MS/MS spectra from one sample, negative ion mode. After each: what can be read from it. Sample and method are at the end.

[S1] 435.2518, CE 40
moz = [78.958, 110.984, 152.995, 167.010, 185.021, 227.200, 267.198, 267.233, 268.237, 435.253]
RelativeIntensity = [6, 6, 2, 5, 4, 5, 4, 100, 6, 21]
ion = ["O3P-", "CH4O4P-", "", "C4H8O5P-", "", "C14H27O2-", "", "C17H31O2-", "", "C21H40O7P- (precursor)"]
ID: Lipid LPA 18:1 (C21H41O7P, [M-H]-); chains and positions are not fixed. Retention time: 508 s.

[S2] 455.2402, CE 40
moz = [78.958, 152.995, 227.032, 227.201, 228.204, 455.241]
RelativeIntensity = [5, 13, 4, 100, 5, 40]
ion = ["O3P-", "C3H6O5P-", "", "C14H27O2-", "", "C20H40O9P- (precursor)"]
ID: [M-H]- of LPG 14:0, C20H41O9P (rule-based lipid annotation). Retention time: 506 s.

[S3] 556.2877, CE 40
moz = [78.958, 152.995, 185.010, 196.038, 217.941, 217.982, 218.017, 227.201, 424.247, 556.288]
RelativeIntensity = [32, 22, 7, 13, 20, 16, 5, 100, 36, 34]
ion = ["O3P-", "C3H6O5P-", "C7H5O6-", "C5H11NO5P-", "", "", "", "C14H27O2-", "C19H39NO7P-", "C24H47NO11P- (precursor)"]
ID: The ion is C24H47NO11P-. This ion alone may not settle the call. Retention time: 505 s.

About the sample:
Source: Edwardsiella tarda
Mass spectrometer: Agilent 6470A
Treatment: control (no arginine)
Time: 5 h
Material: Bacterial cells
Medium: M9 minimal medium
Strain: ATCC 15947
This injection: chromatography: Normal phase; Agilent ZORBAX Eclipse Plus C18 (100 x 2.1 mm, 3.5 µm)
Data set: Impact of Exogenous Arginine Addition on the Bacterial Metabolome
